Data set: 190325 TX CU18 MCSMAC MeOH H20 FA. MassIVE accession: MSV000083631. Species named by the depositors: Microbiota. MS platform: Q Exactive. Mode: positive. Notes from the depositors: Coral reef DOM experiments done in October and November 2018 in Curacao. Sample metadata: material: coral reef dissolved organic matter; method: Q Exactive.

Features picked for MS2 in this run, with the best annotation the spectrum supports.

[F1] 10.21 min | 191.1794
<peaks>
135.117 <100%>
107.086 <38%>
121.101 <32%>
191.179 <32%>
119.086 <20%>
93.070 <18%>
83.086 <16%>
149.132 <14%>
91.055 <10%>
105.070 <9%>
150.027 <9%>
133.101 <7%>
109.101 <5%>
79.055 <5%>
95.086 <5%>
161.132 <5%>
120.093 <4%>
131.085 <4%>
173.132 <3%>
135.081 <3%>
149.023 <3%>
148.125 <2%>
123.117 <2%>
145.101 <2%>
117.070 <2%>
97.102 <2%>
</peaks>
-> Ion formula C14H23+; adduct and structure open. Possibly formed in the source.
Fragment ions: 79.055: C6H7+ | 83.086: C6H11+ | 91.055: C7H7+ | 93.070: C7H9+ (loss of C7H14) | 95.086: C7H11+ (loss of C7H12) | 105.070: C8H9+ (loss of C6H14) | 107.086: C8H11+ (loss of C6H12) | 109.101: C8H13+ (loss of C6H10) | 119.086: C9H11+ (loss of C5H12) | 121.101: C9H13+ (loss of C5H10) | 133.101: C10H13+ (loss of C4H10) | 135.117: C10H15+ (loss of C4H8) | 149.132: C11H17+ (loss of C3H6) | 161.132: C12H17+ (loss of C2H6) | 191.179: precursor

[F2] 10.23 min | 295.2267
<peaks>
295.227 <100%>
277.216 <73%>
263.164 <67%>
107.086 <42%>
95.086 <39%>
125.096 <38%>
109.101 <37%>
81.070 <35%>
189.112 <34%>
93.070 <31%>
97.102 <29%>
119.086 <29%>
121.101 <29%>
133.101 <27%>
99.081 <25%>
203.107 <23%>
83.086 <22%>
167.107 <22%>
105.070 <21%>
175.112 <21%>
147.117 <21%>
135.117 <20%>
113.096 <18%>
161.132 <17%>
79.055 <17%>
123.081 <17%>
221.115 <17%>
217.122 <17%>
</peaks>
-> Ion formula C18H31O3+; adduct and structure open.
Fragment ions: 79.055: C6H7+ | 81.070: C6H9+ | 83.086: C6H11+ | 93.070: C7H9+ | 95.086: C7H11+ | 97.102: C7H13+ | 99.081: C6H11O+ | 105.070: C8H9+ | 107.086: C8H11+ | 109.101: C8H13+ | 113.096: C7H13O+ | 119.086: C9H11+ | 121.101: C9H13+ | 123.081: C8H11O+ | 125.096: C8H13O+ | 133.101: C10H13+ | 135.117: C10H15+ | 147.117: C11H15+ | 161.132: C12H17+ | 167.107: C10H15O2+ | 277.216: C18H29O2+ (loss of H2O) | 295.227: precursor

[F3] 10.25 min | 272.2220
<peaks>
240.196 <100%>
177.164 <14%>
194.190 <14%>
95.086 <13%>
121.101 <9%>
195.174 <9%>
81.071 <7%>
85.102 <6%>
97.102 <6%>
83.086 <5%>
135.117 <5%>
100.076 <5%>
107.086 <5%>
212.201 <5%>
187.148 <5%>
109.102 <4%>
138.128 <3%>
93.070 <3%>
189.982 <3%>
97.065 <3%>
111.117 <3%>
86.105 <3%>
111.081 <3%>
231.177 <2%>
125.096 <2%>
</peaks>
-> C15H30NO3+; most likely C15H29NO3 as [M+H]+. No structure assigned.
Fragment ions: 81.071: C6H9+ | 83.086: C6H11+ | 85.102: C6H13+ | 95.086: C7H11+ | 97.102: C7H13+ | 100.076: C5H10NO+ | 107.086: C8H11+ | 109.102: C8H13+ | 121.101: C9H13+ | 135.117: C10H15+ | 177.164: C13H21+ (loss of C2H9NO3) | 187.148: C14H19+ (loss of CH11NO3) | 194.190: C13H24N+ (loss of C2H6O3) | 195.174: C13H23O+ (loss of C2H7NO2) | 212.201: C13H26NO+ (loss of C2H4O2) | 240.196: C14H26NO2+ (loss of CH4O)

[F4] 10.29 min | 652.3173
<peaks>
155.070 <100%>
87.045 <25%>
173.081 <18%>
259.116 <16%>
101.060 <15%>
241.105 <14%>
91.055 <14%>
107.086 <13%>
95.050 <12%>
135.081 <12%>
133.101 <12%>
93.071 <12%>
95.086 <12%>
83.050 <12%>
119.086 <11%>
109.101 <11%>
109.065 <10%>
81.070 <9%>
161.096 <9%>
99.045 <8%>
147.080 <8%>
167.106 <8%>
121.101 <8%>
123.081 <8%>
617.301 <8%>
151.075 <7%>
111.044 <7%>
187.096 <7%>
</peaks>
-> C29H50NO15+; most likely C29H46O15 as [M+NH4]+. No structure assigned. Likely class: Carboxylic acids and derivatives.
Fragment ions: 81.070: C6H9+ | 83.050: C5H7O+ | 87.045: C4H7O2+ | 91.055: C7H7+ | 93.071: C7H9+ | 95.050: C6H7O+ | 95.086: C7H11+ | 99.045: C5H7O2+ | 101.060: C5H9O2+ | 107.086: C8H11+ | 109.065: C7H9O+ | 109.101: C8H13+ | 111.044: C6H7O2+ | 119.086: C9H11+ | 121.101: C9H13+ | 123.081: C8H11O+ | 133.101: C10H13+ | 135.081: C9H11O+ | 147.080: C10H11O+ | 151.075: C9H11O2+ | 155.070: C8H11O3+ | 161.096: C11H13O+ | 167.106: C10H15O2+ | 173.081: C8H13O4+ | 187.096: C9H15O4+

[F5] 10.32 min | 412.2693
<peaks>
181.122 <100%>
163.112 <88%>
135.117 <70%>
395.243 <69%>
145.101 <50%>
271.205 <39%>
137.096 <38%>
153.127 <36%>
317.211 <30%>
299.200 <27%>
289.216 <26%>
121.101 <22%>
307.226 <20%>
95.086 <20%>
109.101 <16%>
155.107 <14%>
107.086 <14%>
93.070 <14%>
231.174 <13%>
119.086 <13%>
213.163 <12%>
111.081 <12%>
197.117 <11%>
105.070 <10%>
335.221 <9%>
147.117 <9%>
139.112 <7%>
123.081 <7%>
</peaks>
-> C22H38NO6+; most likely C22H34O6 as [M+NH4]+. No structure assigned.
Fragment ions: 93.070: C7H9+ | 95.086: C7H11+ | 105.070: C8H9+ | 107.086: C8H11+ | 109.101: C8H13+ | 111.081: C7H11O+ | 119.086: C9H11+ | 121.101: C9H13+ | 123.081: C8H11O+ | 135.117: C10H15+ | 137.096: C9H13O+ | 139.112: C9H15O+ | 145.101: C11H13+ | 147.117: C11H15+ | 153.127: C10H17O+ | 155.107: C9H15O2+ | 163.112: C11H15O+ | 181.122: C11H17O2+ | 197.117: C11H17O3+ | 213.163: C16H21+ | 231.174: C16H23O+ | 395.243: C22H35O6+ (loss of NH3)
